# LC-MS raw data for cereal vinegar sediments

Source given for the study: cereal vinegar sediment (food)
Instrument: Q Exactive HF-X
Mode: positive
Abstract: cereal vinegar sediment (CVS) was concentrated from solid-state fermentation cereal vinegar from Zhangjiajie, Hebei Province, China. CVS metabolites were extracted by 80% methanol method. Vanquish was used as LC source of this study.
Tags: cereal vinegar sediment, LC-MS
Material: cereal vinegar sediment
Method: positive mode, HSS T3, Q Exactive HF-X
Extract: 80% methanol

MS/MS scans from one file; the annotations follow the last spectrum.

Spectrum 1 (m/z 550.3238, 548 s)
Major (15-100%):
86.097 [C5H12N+]
Minor (0-15%):
322.177, 294.183 [C15H24N3O3+], 229.155 [C11H21N2O3+], 213.124, 209.092, 199.181 [C11H23N2O+], 116.071 [C5H10NO2+], 70.066 [C4H8N+]
Spectrum 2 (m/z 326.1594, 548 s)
Major (15-100%):
180.064
Minor (0-15%):
309.181, 309.127, 308.155, 290.139, 280.105, 266.140, 220.134, 213.124, 195.114, 188.068, 183.113, 178.123, 168.102, 162.053, 154.087, 152.108, 139.039, 116.071, 110.072, 86.097 [C5H12N+], 81.034, 72.081, 70.066 [C4H8N+]
Spectrum 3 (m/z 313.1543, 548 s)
Major (15-100%):
154.087 [C8H12NO2+], 120.081 [C8H10N+]
Minor (0-15%):
313.153 [C18H21N2O3+ precursor], 295.129, 267.170, 267.134, 156.139, 155.090, 126.092, 86.097 [C5H12N+]
Spectrum 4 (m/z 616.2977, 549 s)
Major (15-100%):
245.114 [C10H17N2O5+], 120.081 [C8H10N+], 70.066 [C4H8N+]
Minor (0-15%):
392.184, 263.139, 227.104, 213.124 [C10H17N2O3+], 197.128, 148.061, 136.076, 116.071 [C5H10NO2+], 86.097 [C5H12N+], 72.081
Spectrum 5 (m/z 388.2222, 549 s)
Major (15-100%):
370.182, 291.171 [C16H23N2O3+ (C5H7NO lost)], 126.056 [C6H8NO2+], 116.071 [C5H10NO2+], 98.061 [C5H8NO+], 86.097 [C5H12N+], 70.066 [C4H8N+]
Minor (0-15%):
370.129, 342.141, 299.105, 291.136 [C15H19N2O4+ (C6H11N lost)], 274.108, 256.098 [C15H14NO3+], 252.161, 245.186, 245.129 [C14H17N2O2+], 241.155 [C12H21N2O3+], 217.134, 196.097 [C10H14NO3+], 195.114 [C10H15N2O2+], 194.118 [C11H16NO2+], 178.086, 158.118 [C8H16NO2+], 149.059, 148.052, 144.102 [C7H14NO2+], 136.076 [C8H10NO+], 132.102 [C6H14NO2+], 125.023, 121.065, 120.081 [C8H10N+], 109.029, 107.049, 81.034, 74.060, 72.082 [C4H10N+]
Spectrum 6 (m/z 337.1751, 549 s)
Major (15-100%):
337.171, 319.166 [C17H23N2O4+ (H2O lost)], 291.136 [C15H19N2O4+ (C2H6O lost)], 144.102 [C7H14NO2+], 86.097 [C5H12N+]
Minor (0-15%):
319.100, 306.112, 305.083, 301.156 [C17H21N2O3+ (2 H2O lost)], 291.170, 290.080, 283.146 [C17H19N2O2+ (3 H2O lost)], 273.076, 266.136, 265.085, 249.125 [C13H17N2O3+ (C4H8O2 lost)], 241.136 [C15H17N2O+ (C2H8O4 lost)], 237.089 [C11H13N2O4+], 229.135, 228.090, 197.129 [C10H17N2O2+], 183.065, 166.087 [C9H12NO2+], 132.102, 124.076 [C7H10NO+], 120.081 [C8H10N+], 116.071 [C5H10NO2+], 110.061 [C6H8NO+], 109.029 [C6H5O2+], 95.050 [C6H7O+], 84.082, 81.034 [C5H5O+], 76.040 [C2H6NO2+], 72.082 [C4H10N+], 70.066 [C4H8N+], 69.071
Spectrum 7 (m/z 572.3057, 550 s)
Major (15-100%):
572.309 [C27H43N5NaO7+ precursor], 475.254 [C22H36N4NaO6+ (C5H7NO lost)]
Minor (0-15%):
554.194, 475.327, 457.675, 457.243 [C22H34N4NaO5+], 429.249 [C21H34N4NaO4+], 362.171, 361.191 [C21H26N2NaO2+], 344.160 [C16H23N3NaO4+], 343.175, 263.140 [C14H19N2O3+], 251.138 [C11H20N2NaO3+], 161.060, 146.954, 120.082 [C8H10N+], 116.071 [C5H10NO2+], 110.072 [C5H8N3+], 95.050, 94.078, 86.097 [C5H12N+], 85.030, 81.034 [C5H5O+], 72.082 [C4H10N+], 70.066 [C4H8N+], 68.934, 58.055
Spectrum 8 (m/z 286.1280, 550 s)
Major (15-100%):
268.119 [C13H18NO5+ (H2O lost)], 245.129, 240.124 [C12H18NO4+ (CH2O2 lost)], 212.056 [C9H10NO5+ (C4H10O lost)]
Minor (0-15%):
269.122, 268.063, 258.112, 258.077, 244.097, 240.101, 240.065, 230.139 [C11H20NO4+ (C2O2 lost)], 226.109 [C11H16NO4+ (C2H4O2 lost)], 222.113 [C12H16NO3+ (CH2O2 + H2O lost)], 208.098 [C11H14NO3+ (C2H6O3 lost)], 200.108, 198.092, 194.119, 184.061, 180.030, 165.054, 142.051 [C6H8NO3+], 140.071 [C7H10NO2+], 140.035 [C6H6NO3+], 127.075, 120.081 [C8H10N+], 112.076 [C6H10NO+], 109.028, 105.070 [C8H9+], 95.050 [C6H7O+], 86.097 [C5H12N+], 84.045, 81.034 [C5H5O+], 72.081, 70.066 [C4H8N+], 69.071 [C5H9+]
Spectrum 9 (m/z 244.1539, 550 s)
Major (15-100%):
226.087, 217.134, 197.129, 120.081 [C8H10N+], 113.060 [C6H9O2+], 86.097 [C5H12N+], 70.066 [C4H8N+]
Minor (0-15%):
216.103, 203.070, 198.185, 198.092, 154.074, 132.102 [C6H14NO2+], 131.049, 98.061 [C5H8NO+], 84.045 [C4H6NO+], 81.034
Spectrum 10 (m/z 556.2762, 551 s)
Major (15-100%):
556.277 [C28H38N5O7+ precursor], 328.130 [C17H18N3O4+], 300.135 [C16H18N3O3+], 229.156 [C11H21N2O3+], 171.092 [C11H11N2+], 144.081 [C10H10N+], 116.071 [C5H10NO2+], 86.097 [C5H12N+], 70.066 [C4H8N+]
Minor (0-15%):
530.707, 311.105 [C17H15N2O4+], 199.087 [C12H11N2O+], 182.061 [C12H8NO+], 177.054, 130.050 [C5H8NO3+], 120.081 [C8H10N+], 111.045, 102.055 [C4H8NO2+], 97.029 [C5H5O2+], 95.050 [C6H7O+], 84.045 [C4H6NO+], 81.034 [C5H5O+], 76.108, 72.081 [C4H10N+], 54.012
Spectrum 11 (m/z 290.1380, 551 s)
Major (15-100%):
290.140 [C16H20NO4+ precursor], 272.165, 272.094, 249.112 [C14H17O4+ (C2H3N lost)], 245.107, 244.097 [C14H14NO3+ (C2H6O lost)], 231.103 [C14H15O3+ (C2H5NO lost)], 216.102 [C13H14NO2+ (C3H6O2 lost)], 149.061 [C9H9O2+], 147.044 [C9H7O2+], 124.040 [C6H6NO2+], 119.050 [C8H7O+], 70.066 [C4H8N+]
Minor (0-15%):
273.102, 272.130 [C16H18NO3+ (H2O lost)], 272.056, 262.108 [C14H16NO4+ (C2H4 lost)], 248.128, 244.134 [C15H18NO2+ (CH2O2 lost)], 230.082 [C13H12NO3+ (C3H8O lost)], 229.111 [C14H15NO2+•], 226.086, 222.076, 206.084, 187.076 [C12H11O2+], 176.071 [C10H10NO2+], 142.050 [C6H8NO3+], 140.016, 135.044 [C8H7O2+], 131.049 [C9H7O+], 128.071 [C6H10NO2+], 121.065 [C8H9O+], 114.055 [C5H8NO2+], 86.097 [C5H12N+], 81.034 [C5H5O+], 69.071 [C5H9+]
Spectrum 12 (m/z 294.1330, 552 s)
Major (15-100%):
294.136 [C15H20NO5+ precursor], 276.202, 276.126, 266.084, 248.134, 248.092 [C13H14NO4+ (C2H6O lost)], 206.082 [C11H12NO3+ (C4H8O2 lost)], 204.067 [C11H10NO3+ (C4H10O2 lost)], 180.102 [C10H14NO2+], 166.087 [C9H12NO2+], 156.139, 154.087 [C8H12NO2+], 152.107 [C9H14NO+], 147.092, 135.044 [C8H7O2+], 121.085, 120.082 [C8H10N+], 109.029 [C6H5O2+], 107.050 [C7H7O+], 105.071 [C8H9+], 86.097 [C5H12N+], 84.045 [C4H6NO+], 81.034 [C5H5O+], 72.081 [C4H10N+], 70.066 [C4H8N+], 69.071 [C5H9+]
Minor (0-15%):
271.113, 248.167, 222.076, 195.120, 192.065 [C10H10NO3+], 188.108 [C12H14NO+], 177.055 [C10H9O3+], 130.066 [C9H8N+], 121.028 [C7H5O2+], 95.049 [C6H7O+]

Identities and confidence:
1 (550.3238): The ion is C27H44N5O7+. Another ion of the same compound would help confirm this. Estimated probability 0.94.
2 (326.1594): The ion is C16H24NO6+.
3 (313.1543): Best ion formula, uncertain: C18H21N2O3+. Possibly formed in the source. Estimated probability 0.71.
4 (616.2977): The ion is C30H42N5O9+. Class: Polypeptides. Estimated probability 0.99.
5 (388.2222): Ion C21H30N3O4+, likely [M+H]+ of C21H29N3O4; structure open.
6 (337.1751): Best ion formula, uncertain: C17H25N2O5+. Estimated probability 0.87.
7 (572.3057): Ion C27H43N5NaO7+, likely [M+Na]+ of C27H43N5O7; structure open. Estimated probability 0.96.
Chance of each structure for C27H43N5O7 [M+Na]+: CCC(C)C(NC(=O)C1CCCN1C(=O)C(NC(=O)C1CCC(=O)N1)C(C)CC)C(=O)N1CCCC1C(=O)O (in silico) 0.08; CC(C)CC(NC(=O)C1CCCN1C(=O)C(CC(C)C)NC(=O)C1CCC(=O)N1)C(=O)N1CCCC1C(=O)O (in silico) 0.04; other 0.88
8 (286.1280): Ion C13H20NO6+, likely [M+H]+ of C13H19NO6; structure open.
9 (244.1539): The ion is C12H22NO4+. Class: Carboxylic acids and derivatives. Estimated probability 1.00.
10 (556.2762): Ion C28H38N5O7+, likely [M+H]+ of C28H37N5O7; structure open.
11 (290.1380): The ion is C16H20NO4+.
12 (294.1330): Ion C15H20NO5+, likely [M+H]+ of C15H19NO5; structure open. Class: Carboxylic acids and derivatives. Estimated probability 0.92.
